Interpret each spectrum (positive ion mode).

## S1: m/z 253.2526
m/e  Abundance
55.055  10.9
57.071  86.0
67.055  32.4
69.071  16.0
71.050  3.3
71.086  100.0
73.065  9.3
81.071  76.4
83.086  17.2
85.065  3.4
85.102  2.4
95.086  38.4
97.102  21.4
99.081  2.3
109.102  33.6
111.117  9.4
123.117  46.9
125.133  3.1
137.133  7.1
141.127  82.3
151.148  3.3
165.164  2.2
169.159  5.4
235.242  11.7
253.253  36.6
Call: Composition C17H33O+; not identified further. Likely class: Fatty Acyls. Confidence 1.00. Retention 5.9 min.
Peaks: 55.055 = C4H7+; 57.071 = C4H9+; 67.055 = C5H7+; 69.071 = C5H9+; 71.086 = C5H11+; 73.065 = C4H9O+; 81.071 = C6H9+; 83.086 = C6H11+; 95.086 = C7H11+; 97.102 = C7H13+; 109.102 = C8H13+; 111.117 = C8H15+; 123.117 = C9H15+; 137.133 = C10H17+; 141.127 = C9H17O+; 169.159 = C11H21O+ loss of C6H12; 235.242 = C17H31+ loss of H2O; 253.253 = C17H33O+ (precursor)

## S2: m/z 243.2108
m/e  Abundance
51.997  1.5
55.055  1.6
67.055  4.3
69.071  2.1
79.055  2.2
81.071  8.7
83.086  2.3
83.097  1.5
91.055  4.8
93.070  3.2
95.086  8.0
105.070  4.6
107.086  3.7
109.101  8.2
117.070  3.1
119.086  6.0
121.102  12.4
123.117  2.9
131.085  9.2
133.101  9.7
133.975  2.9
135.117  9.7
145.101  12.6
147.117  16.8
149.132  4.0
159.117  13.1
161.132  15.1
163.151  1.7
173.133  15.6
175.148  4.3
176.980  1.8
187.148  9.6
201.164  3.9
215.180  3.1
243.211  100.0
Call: Composition C18H27+; not identified further. Confidence 1.00. Retention 5.9 min.
Peaks: 55.055 = C4H7+; 67.055 = C5H7+; 69.071 = C5H9+; 79.055 = C6H7+; 81.071 = C6H9+; 83.086 = C6H11+; 91.055 = C7H7+; 93.070 = C7H9+; 95.086 = C7H11+; 105.070 = C8H9+; 107.086 = C8H11+; 109.101 = C8H13+; 117.070 = C9H9+; 119.086 = C9H11+; 121.102 = C9H13+; 123.117 = C9H15+; 131.085 = C10H11+; 133.101 = C10H13+; 135.117 = C10H15+; 145.101 = C11H13+ loss of C7H14; 147.117 = C11H15+ loss of C7H12; 149.132 = C11H17+ loss of C7H10; 159.117 = C12H15+ loss of C6H12; 161.132 = C12H17+ loss of C6H10; 173.133 = C13H17+ loss of C5H10; 175.148 = C13H19+ loss of C5H8; 187.148 = C14H19+ loss of C4H8; 201.164 = C15H21+ loss of C3H6; 215.180 = C16H23+ loss of C2H4; 243.211 = C18H27+ (precursor)

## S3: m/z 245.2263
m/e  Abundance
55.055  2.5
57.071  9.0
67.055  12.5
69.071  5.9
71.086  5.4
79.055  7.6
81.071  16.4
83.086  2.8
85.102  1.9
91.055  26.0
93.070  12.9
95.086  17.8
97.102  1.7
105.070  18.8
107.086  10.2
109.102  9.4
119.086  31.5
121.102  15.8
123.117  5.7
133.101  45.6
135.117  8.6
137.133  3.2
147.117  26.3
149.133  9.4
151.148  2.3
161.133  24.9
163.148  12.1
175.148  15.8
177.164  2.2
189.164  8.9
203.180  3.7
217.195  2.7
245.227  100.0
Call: Composition C18H29+; not identified further. Confidence 1.00. Retention 5.9 min.
Peaks: 55.055 = C4H7+; 57.071 = C4H9+; 67.055 = C5H7+; 69.071 = C5H9+; 71.086 = C5H11+; 79.055 = C6H7+; 81.071 = C6H9+; 83.086 = C6H11+; 85.102 = C6H13+; 91.055 = C7H7+; 93.070 = C7H9+; 95.086 = C7H11+; 105.070 = C8H9+; 107.086 = C8H11+; 109.102 = C8H13+; 119.086 = C9H11+; 121.102 = C9H13+; 123.117 = C9H15+; 133.101 = C10H13+; 135.117 = C10H15+; 137.133 = C10H17+; 147.117 = C11H15+ loss of C7H14; 149.133 = C11H17+ loss of C7H12; 151.148 = C11H19+ loss of C7H10; 161.133 = C12H17+ loss of C6H12; 163.148 = C12H19+ loss of C6H10; 175.148 = C13H19+ loss of C5H10; 177.164 = C13H21+ loss of C5H8; 189.164 = C14H21+ loss of C4H8; 203.180 = C15H23+ loss of C3H6; 217.195 = C16H25+ loss of C2H4; 245.227 = C18H29+ (precursor)

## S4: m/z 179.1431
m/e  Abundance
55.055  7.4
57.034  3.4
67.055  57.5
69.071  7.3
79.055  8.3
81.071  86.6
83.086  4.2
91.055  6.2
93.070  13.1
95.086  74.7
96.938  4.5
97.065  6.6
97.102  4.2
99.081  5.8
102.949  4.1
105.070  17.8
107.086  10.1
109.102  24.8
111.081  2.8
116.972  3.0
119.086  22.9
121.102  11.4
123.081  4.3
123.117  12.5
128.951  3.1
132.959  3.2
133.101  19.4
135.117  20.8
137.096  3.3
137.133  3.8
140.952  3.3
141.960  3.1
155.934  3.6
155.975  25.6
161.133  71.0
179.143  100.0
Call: Composition C12H19O+; not identified further. Confidence 0.99. Retention 5.9 min.
Peaks: 55.055 = C4H7+; 67.055 = C5H7+; 69.071 = C5H9+; 79.055 = C6H7+; 81.071 = C6H9+ loss of C6H10O; 83.086 = C6H11+ loss of C6H8O; 91.055 = C7H7+ loss of C5H12O; 93.070 = C7H9+ loss of C5H10O; 95.086 = C7H11+ loss of C5H8O; 97.065 = C6H9O+ loss of C6H10; 97.102 = C7H13+ loss of C5H6O; 99.081 = C6H11O+ loss of C6H8; 105.070 = C8H9+ loss of C4H10O; 107.086 = C8H11+ loss of C4H8O; 109.102 = C8H13+ loss of C4H6O; 119.086 = C9H11+ loss of C3H8O; 121.102 = C9H13+ loss of C3H6O; 123.081 = C8H11O+ loss of C4H8; 123.117 = C9H15+ loss of C3H4O; 133.101 = C10H13+ loss of C2H6O; 135.117 = C10H15+ loss of C2H4O; 137.133 = C10H17+ loss of C2H2O; 161.133 = C12H17+ loss of H2O; 179.143 = C12H19O+ (precursor)

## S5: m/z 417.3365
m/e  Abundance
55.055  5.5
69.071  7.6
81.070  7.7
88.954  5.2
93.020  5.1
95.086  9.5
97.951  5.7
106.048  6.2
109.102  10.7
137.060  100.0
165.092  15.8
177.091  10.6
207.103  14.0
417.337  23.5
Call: Composition C27H45O3+; not identified further. Confidence 0.99. Retention 5.8 min.
Peaks: 55.055 = C4H7+; 69.071 = C5H9+; 81.070 = C6H9+; 95.086 = C7H11+; 109.102 = C8H13+; 137.060 = C8H9O2+; 165.092 = C10H13O2+; 177.091 = C11H13O2+; 207.103 = C12H15O3+; 417.337 = C27H45O3+ (precursor)

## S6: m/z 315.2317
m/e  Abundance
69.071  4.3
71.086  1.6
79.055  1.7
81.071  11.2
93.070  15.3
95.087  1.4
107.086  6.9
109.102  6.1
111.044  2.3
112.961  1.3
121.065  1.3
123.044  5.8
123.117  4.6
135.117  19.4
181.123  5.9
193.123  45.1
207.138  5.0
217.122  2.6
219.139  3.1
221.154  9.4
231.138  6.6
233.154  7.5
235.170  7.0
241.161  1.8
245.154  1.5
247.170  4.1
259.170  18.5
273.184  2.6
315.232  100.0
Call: Likely formula C21H30O2 ([M+H]+, ion C21H31O2+). Confidence 0.95. Retention 5.9 min.
Peaks: 69.071 = C5H9+; 81.071 = C6H9+; 93.070 = C7H9+; 107.086 = C8H11+; 109.102 = C8H13+; 111.044 = C6H7O2+; 123.044 = C7H7O2+; 123.117 = C9H15+; 135.117 = C10H15+; 181.123 = C11H17O2+; 193.123 = C12H17O2+; 207.138 = C13H19O2+; 219.139 = C14H19O2+ loss of C7H12; 221.154 = C14H21O2+ loss of C7H10; 233.154 = C15H21O2+ loss of C6H10; 235.170 = C15H23O2+ loss of C6H8; 247.170 = C16H23O2+ loss of C5H8; 259.170 = C17H23O2+ loss of C4H8; 315.232 = C21H31O2+ (precursor)
Candidates for C21H30O2 [M+H]+, with the chance of each: 0.21 delta9-Tetrahydrocannabinol, CCCCCc1cc(O)c2c(c1)OC(C)(C)C1CCC(C)=CC21; 0.19 Cannabidiol, C=C(C)C1CCC(C)=CC1c1c(O)cc(CCCCC)cc1O; 0.04 Isotetrahydrocannabinol, C=C(C)C1CCC2(C)CC1c1c(O)cc(CCCCC)cc1O2; 0.04 C=C(C)C1CCC=C(C)C1c1c(O)cc(CCCCC)cc1O; 0.04 CC=CC1CCC(C)=CC1c1c(O)cc(CCCCC)cc1O; 0.48 other

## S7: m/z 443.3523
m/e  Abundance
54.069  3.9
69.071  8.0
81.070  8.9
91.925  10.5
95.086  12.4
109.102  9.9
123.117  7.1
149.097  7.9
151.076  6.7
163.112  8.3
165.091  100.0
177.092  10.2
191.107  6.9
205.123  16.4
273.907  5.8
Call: Composition C29H47O3+; not identified further. Likely class: Prenol lipids. Confidence 1.00. Retention 5.9 min.
Peaks: 69.071 = C5H9+; 81.070 = C6H9+; 95.086 = C7H11+; 109.102 = C8H13+; 123.117 = C9H15+; 149.097 = C10H13O+; 151.076 = C9H11O2+; 163.112 = C11H15O+; 165.091 = C10H13O2+; 177.092 = C11H13O2+; 191.107 = C12H15O2+; 205.123 = C13H17O2+

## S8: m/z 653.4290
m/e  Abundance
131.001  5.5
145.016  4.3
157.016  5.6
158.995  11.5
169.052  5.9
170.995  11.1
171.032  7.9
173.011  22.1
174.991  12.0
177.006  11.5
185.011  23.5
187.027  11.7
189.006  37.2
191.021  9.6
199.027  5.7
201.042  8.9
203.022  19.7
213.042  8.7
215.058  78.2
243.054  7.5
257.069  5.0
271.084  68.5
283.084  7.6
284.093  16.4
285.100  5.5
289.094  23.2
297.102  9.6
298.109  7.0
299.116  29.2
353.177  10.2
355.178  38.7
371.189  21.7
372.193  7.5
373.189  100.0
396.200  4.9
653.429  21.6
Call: Unknown. Retention 5.9 min.

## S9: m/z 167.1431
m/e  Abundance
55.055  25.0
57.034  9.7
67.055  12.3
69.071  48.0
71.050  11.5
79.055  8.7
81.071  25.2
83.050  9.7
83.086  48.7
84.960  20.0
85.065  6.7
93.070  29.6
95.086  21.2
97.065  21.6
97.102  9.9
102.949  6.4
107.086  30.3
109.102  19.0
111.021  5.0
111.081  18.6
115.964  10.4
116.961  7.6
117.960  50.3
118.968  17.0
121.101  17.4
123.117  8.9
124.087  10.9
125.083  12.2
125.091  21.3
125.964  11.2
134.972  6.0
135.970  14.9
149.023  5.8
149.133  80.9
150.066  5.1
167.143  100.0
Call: Composition C11H19O+; not identified further. Confidence 1.00. Retention 5.8 min.
Peaks: 55.055 = C4H7+; 57.034 = C3H5O+; 67.055 = C5H7+; 69.071 = C5H9+ loss of C6H10O; 71.050 = C4H7O+ loss of C7H12; 79.055 = C6H7+ loss of C5H12O; 81.071 = C6H9+ loss of C5H10O; 83.050 = C5H7O+ loss of C6H12; 83.086 = C6H11+ loss of C5H8O; 85.065 = C5H9O+ loss of C6H10; 93.070 = C7H9+ loss of C4H10O; 95.086 = C7H11+ loss of C4H8O; 97.065 = C6H9O+ loss of C5H10; 97.102 = C7H13+ loss of C4H6O; 107.086 = C8H11+ loss of C3H8O; 109.102 = C8H13+ loss of C3H6O; 111.081 = C7H11O+ loss of C4H8; 121.101 = C9H13+ loss of C2H6O; 123.117 = C9H15+ loss of C2H4O; 149.133 = C11H17+ loss of H2O; 167.143 = C11H19O+ (precursor)

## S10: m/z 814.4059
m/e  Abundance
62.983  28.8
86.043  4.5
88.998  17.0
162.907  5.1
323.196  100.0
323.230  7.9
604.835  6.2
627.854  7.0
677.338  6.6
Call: No confident match or formula. Retention 5.8 min.

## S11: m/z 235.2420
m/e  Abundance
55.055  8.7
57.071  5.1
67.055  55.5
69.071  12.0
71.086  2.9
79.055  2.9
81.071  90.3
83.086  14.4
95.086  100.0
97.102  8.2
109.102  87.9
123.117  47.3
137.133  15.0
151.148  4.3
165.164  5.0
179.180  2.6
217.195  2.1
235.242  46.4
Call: Composition C17H31+; not identified further. Confidence 1.00. Retention 6.0 min.
Peaks: 55.055 = C4H7+; 57.071 = C4H9+; 67.055 = C5H7+; 69.071 = C5H9+; 81.071 = C6H9+; 83.086 = C6H11+; 95.086 = C7H11+; 97.102 = C7H13+; 109.102 = C8H13+; 123.117 = C9H15+; 137.133 = C10H17+ loss of C7H14; 151.148 = C11H19+ loss of C6H12; 165.164 = C12H21+ loss of C5H10; 235.242 = C17H31+ (precursor)
Candidates, with the chance of each: 0.14 heptadeca-8,10-dien-7-ol, CCCCCCC=CC=CC(O)CCCCCC as [M+H-H2O]+; 0.14 heptadeca-9,11-dien-8-ol, CCCCCC=CC=CC(O)CCCCCCC as [M+H-H2O]+; 0.13 heptadeca-7,9-dien-6-ol, CCCCCCCC=CC=CC(O)CCCCC as [M+H-H2O]+; 0.08 3Z,6Z,9Z-Heptadecatriene, CCC=CCC=CCC=CCCCCCCC as [M+H]+; 0.51 other

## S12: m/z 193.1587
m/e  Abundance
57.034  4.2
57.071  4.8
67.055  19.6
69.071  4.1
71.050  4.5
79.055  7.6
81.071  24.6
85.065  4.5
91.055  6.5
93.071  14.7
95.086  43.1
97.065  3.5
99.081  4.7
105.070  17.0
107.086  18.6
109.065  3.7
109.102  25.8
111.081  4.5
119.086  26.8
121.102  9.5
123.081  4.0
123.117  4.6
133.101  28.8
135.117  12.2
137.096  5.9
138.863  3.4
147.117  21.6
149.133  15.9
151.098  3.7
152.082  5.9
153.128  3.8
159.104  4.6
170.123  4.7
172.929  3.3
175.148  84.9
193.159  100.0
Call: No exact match. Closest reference: 12-Hydroxy lauric acid, O=C(O)CCCCCCCCCCCO ([M+H-2H2O]+ 181.1587), shifted by +12.0000 (+C). Ion formula C13H21O+. Treat the relationship as a lead only. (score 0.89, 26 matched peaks). Retention 6.0 min.
Peaks: 57.034 = C3H5O+; 57.071 = C4H9+; 67.055 = C5H7+; 69.071 = C5H9+; 71.050 = C4H7O+; 79.055 = C6H7+; 81.071 = C6H9+; 85.065 = C5H9O+; 91.055 = C7H7+; 93.071 = C7H9+; 95.086 = C7H11+ loss of C6H10O; 97.065 = C6H9O+ loss of C7H12; 99.081 = C6H11O+ loss of C7H10; 105.070 = C8H9+ loss of C5H12O; 107.086 = C8H11+ loss of C5H10O; 109.065 = C7H9O+ loss of C6H12; 109.102 = C8H13+ loss of C5H8O; 111.081 = C7H11O+ loss of C6H10; 119.086 = C9H11+ loss of C4H10O; 121.102 = C9H13+ loss of C4H8O; 123.081 = C8H11O+ loss of C5H10; 123.117 = C9H15+ loss of C4H6O; 133.101 = C10H13+ loss of C3H8O; 135.117 = C10H15+ loss of C3H6O; 137.096 = C9H13O+ loss of C4H8; 147.117 = C11H15+ loss of C2H6O; 149.133 = C11H17+ loss of C2H4O; 175.148 = C13H19+ loss of H2O; 193.159 = C13H21O+ (precursor)

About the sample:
Organism: Homo sapiens
Acquired on: Q Exactive
Time: visit T2
Method: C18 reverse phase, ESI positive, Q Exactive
Extract: methanol-water (1:1)
Clinical group: rheumatoid arthritis
Treatment: anti-inflammatory diet
Material: feces
Study: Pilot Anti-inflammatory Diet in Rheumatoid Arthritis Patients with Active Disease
